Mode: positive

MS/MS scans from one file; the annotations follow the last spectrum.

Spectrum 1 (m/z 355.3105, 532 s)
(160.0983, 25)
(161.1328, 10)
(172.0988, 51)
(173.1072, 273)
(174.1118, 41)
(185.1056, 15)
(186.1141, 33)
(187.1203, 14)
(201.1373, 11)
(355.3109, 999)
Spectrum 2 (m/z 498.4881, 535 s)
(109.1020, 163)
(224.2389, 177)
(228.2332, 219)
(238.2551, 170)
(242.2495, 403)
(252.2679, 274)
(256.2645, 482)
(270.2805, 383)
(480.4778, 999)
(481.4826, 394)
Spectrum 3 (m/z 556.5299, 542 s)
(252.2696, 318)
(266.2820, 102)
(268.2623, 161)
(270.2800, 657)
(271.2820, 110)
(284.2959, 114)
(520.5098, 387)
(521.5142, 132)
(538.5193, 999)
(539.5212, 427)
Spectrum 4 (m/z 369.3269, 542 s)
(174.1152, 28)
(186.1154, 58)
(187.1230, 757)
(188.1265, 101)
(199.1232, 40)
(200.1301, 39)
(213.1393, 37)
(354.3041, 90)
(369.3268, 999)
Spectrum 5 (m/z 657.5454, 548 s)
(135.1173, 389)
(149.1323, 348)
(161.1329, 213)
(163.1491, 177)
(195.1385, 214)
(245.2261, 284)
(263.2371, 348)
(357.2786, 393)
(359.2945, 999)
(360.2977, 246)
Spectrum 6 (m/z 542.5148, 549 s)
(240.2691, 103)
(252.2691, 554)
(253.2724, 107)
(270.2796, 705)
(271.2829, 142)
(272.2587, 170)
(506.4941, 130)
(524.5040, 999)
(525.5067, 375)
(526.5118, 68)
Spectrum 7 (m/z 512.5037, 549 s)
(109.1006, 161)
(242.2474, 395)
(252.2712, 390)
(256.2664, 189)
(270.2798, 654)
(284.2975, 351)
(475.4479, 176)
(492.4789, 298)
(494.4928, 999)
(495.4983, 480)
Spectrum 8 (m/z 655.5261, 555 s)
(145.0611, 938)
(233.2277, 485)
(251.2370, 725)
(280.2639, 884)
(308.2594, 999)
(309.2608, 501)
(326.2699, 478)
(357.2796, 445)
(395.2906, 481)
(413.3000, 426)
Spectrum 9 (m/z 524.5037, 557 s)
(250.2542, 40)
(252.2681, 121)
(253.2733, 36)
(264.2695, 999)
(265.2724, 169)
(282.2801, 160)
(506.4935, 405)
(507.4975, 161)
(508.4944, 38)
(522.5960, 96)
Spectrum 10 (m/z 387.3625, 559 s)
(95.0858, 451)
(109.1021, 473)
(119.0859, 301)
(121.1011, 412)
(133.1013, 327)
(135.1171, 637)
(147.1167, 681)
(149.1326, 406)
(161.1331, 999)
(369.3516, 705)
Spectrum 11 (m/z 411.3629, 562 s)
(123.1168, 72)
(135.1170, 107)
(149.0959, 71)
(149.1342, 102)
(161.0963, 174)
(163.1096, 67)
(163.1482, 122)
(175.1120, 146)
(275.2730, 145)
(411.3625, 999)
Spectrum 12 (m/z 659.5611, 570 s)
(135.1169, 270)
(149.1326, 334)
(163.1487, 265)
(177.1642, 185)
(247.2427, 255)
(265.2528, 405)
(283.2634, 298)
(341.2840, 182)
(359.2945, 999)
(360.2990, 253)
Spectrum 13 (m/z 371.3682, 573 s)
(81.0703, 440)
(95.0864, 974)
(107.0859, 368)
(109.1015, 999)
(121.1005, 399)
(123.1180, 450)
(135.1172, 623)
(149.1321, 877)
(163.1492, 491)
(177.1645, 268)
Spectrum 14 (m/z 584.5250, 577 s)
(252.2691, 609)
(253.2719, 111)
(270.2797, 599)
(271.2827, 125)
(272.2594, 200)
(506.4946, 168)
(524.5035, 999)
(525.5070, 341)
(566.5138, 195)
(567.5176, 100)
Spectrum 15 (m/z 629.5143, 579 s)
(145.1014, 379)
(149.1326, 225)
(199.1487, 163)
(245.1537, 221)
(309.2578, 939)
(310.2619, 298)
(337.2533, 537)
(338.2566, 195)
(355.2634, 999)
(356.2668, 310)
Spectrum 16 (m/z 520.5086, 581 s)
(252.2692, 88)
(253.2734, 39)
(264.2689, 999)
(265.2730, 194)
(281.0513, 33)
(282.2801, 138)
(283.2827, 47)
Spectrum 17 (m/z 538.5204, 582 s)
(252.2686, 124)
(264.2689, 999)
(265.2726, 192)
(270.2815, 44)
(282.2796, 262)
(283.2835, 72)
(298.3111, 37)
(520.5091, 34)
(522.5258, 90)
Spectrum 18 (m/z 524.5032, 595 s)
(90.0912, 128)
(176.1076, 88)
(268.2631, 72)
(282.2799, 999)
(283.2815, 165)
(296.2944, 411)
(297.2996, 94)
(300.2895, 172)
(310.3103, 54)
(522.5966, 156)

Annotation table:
1 (355.3105): Ion formula C24H39N2+; adduct and structure open.
Peaks:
  355.3109 = C24H39N2+ precursor
  173.1072 = C11H13N2+
  172.0988 = C11H12N2+•
2 (498.4881): Likely formula C31H63NO3 ([M+H]+, ion C31H64NO3+).
Peaks:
  480.4778 = C31H62NO2+
  256.2645 = C16H34NO+
  252.2679 = C17H34N+
  228.2332 = C14H30NO+
  109.1020 = C8H13+
3 (556.5299): Likely formula C34H69NO4 ([M+H]+, ion C34H70NO4+). Likely class: Sphingolipids.
Peaks:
  538.5193 = C34H68NO3+
  520.5098 = C34H66NO2+
  284.2959 = C18H38NO+
  270.2800 = C17H36NO+
  252.2696 = C17H34N+
4 (369.3269): Tentative composition C25H41N2+.
Peaks:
  369.3268 = C25H41N2+ precursor
  354.3041 = C24H38N2+•
  213.1393 = C14H17N2+
  199.1232 = C13H15N2+
  187.1230 = C12H15N2+
5 (657.5454): Likely formula C42H72O5 ([M+H]+, ion C42H73O5+).
Ranked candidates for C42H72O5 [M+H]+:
  11% CCCCCCC(O)CC=CCCCCCCCC(=O)OC1CCC2(C)C(CCC3C2CCC2(C)C(C(C)CCC(=O)O)CCC32)C1 (in silico)
  6% CCCCCCC(O)CC=CCCCCCCCC(=O)OC1CC2C(CCC3CCCCC32C)C2CCC(C(C)CCC(=O)O)C12C (in silico)
  83% none of these
Peaks:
  359.2945 = C24H39O2+
  357.2786 = C24H37O2+
  263.2371 = C18H31O+
  245.2261 = C18H29+
  195.1385 = C12H19O2+
  163.1491 = C12H19+
  161.1329 = C12H17+
  149.1323 = C11H17+
  135.1173 = C10H15+
6 (542.5148): Likely formula C33H67NO4 ([M+H]+, ion C33H68NO4+). Likely class: Sphingolipids.
Peaks:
  524.5040 = C33H66NO3+
  506.4941 = C33H64NO2+
  272.2587 = C16H34NO2+
  270.2796 = C17H36NO+
  252.2691 = C17H34N+
  240.2691 = C16H34N+
7 (512.5037): Likely formula C32H65NO3 ([M+H]+, ion C32H66NO3+).
Peaks:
  494.4928 = C32H64NO2+
  270.2798 = C17H36NO+
  242.2474 = C15H32NO+
  109.1006 = C8H13+
8 (655.5261): Likely formula C37H70N2O7 ([M+H]+, ion C37H71N2O7+).
Ranked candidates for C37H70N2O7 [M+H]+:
  49% CC(C)CCCCCCCCCCCC(=O)OC(CCCCCCCCCCCC(C)C)CC(=O)NCC(=O)NC(CO)C(=O)O
  5% NAGlySer 15:0/17:0, CCCCCCCCCCCCCCC(=O)OC(CCCCCCCC)CCCCCCCC(=O)NCC(=O)NC(CO)C(=O)O
  46% none of these
Peaks:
  395.2906 = C22H39N2O4+
  357.2796 = C24H37O2+
  326.2699 = C19H36NO3+
  308.2594 = C19H34NO2+
  280.2639 = C18H34NO+
  251.2370 = C17H31O+
  145.0611 = C5H9N2O3+
9 (524.5037): Lipid: Cer 18:1;O2/15:0 (C33H65NO3, [M+H]+).
Peaks:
  506.4935 = C33H64NO2+
  282.2801 = C18H36NO+
  264.2695 = C18H34N+
  252.2681 = C17H34N+
  250.2542 = C17H32N+
10 (387.3625): Likely formula C27H46O ([M+H]+, ion C27H47O+).
Ranked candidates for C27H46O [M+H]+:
  29% Cholestan-3-One, CC(C)CCCC(C)C1CCC2C3CCC4CC(=O)CCC4(C)C3CCC12C
  5% CC(C)CCCC(C)C1CCC2C3CCC4CC(O)CCC45CC35CCC12C
  66% none of these
Peaks:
  369.3516 = C27H45+
  161.1331 = C12H17+
  149.1326 = C11H17+
  147.1167 = C11H15+
  135.1171 = C10H15+
  133.1013 = C10H13+
  121.1011 = C9H13+
  119.0859 = C9H11+
  109.1021 = C8H13+
  95.0858 = C7H11+
11 (411.3629): Ion formula C29H47O+; adduct and structure open.
Ranked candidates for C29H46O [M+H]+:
  36% Stigmasta-4,6-dien-3-one, CCC(CCC(C)C1CCC2C3C=CC4=CC(=O)CCC4(C)C3CCC12C)C(C)C
  6% Stigmasta-3,5-dien-7-one, CCC(CCC(C)C1CCC2C3C(=O)C=C4C=CCCC4(C)C3CCC12C)C(C)C
  58% none of these
Peaks:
  411.3625 = C29H47O+ precursor
  275.2730 = C20H35+
  175.1120 = C12H15O+
  163.1482 = C12H19+
  161.0963 = C11H13O+
  149.0959 = C10H13O+
  135.1170 = C10H15+
  123.1168 = C9H15+
12 (659.5611): Likely formula C42H74O5 ([M+H]+, ion C42H75O5+). Likely class: Steroids and steroid derivatives.
Peaks:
  359.2945 = C24H39O2+
  341.2840 = C24H37O+
  283.2634 = C18H35O2+
  265.2528 = C18H33O+
  247.2427 = C18H31+
  177.1642 = C13H21+
  163.1487 = C12H19+
  149.1326 = C11H17+
  135.1169 = C10H15+
13 (371.3682): Ion formula C27H47+; adduct and structure open.
Peaks:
  177.1645 = C13H21+
  163.1492 = C12H19+
  149.1321 = C11H17+
  135.1172 = C10H15+
  123.1180 = C9H15+
  121.1005 = C9H13+
  109.1015 = C8H13+
  107.0859 = C8H11+
  95.0864 = C7H11+
  81.0703 = C6H9+
14 (584.5250): Likely formula C35H69NO5 ([M+H]+, ion C35H70NO5+).
Peaks:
  566.5138 = C35H68NO4+
  524.5035 = C33H66NO3+
  506.4946 = C33H64NO2+
  272.2594 = C16H34NO2+
  270.2797 = C17H36NO+
  252.2691 = C17H34N+
15 (629.5143): Likely formula C40H68O5 ([M+H]+, ion C40H69O5+). Likely class: Steroids and steroid derivatives.
Ranked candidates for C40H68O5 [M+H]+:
  15% CCCCCCCCCCCCCCCC(=O)OC1CCC2(C)C(CCC3C2CC(=O)C2(C)C(C(C)CCC(=O)O)CCC32)C1 (in silico)
  3% CCCCCCCCCCCCCCCC(=O)OC(=O)CCC(C)C1CCC2C3CCC4CC(O)CCC4(C)C3CC(=O)C12C (in silico)
  82% none of these
Peaks:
  355.2634 = C24H35O2+
  337.2533 = C24H33O+
  309.2578 = C23H33+
  245.1537 = C16H21O2+
  199.1487 = C15H19+
  149.1326 = C11H17+
  145.1014 = C11H13+
16 (520.5086): Fragments are those of a ceramide. Mass fits Cer 18:1;O2/16:0, C34H67NO3, as [M+H-H2O]+.
Peaks:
  282.2801 = C18H36NO+
  264.2689 = C18H34N+
  252.2692 = C17H34N+
17 (538.5204): Lipid: Cer 18:1;O2/16:0 (C34H67NO3, [M+H]+).
Peaks:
  282.2796 = C18H36NO+
  264.2689 = C18H34N+
  252.2686 = C17H34N+
18 (524.5032): Ion formula C33H66NO3+; adduct and structure open.
Peaks:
  310.3103 = C20H40NO+
  300.2895 = C18H38NO2+
  296.2944 = C19H38NO+
  282.2799 = C18H36NO+
  268.2631 = C17H34NO+
  90.0912 = C4H12NO+
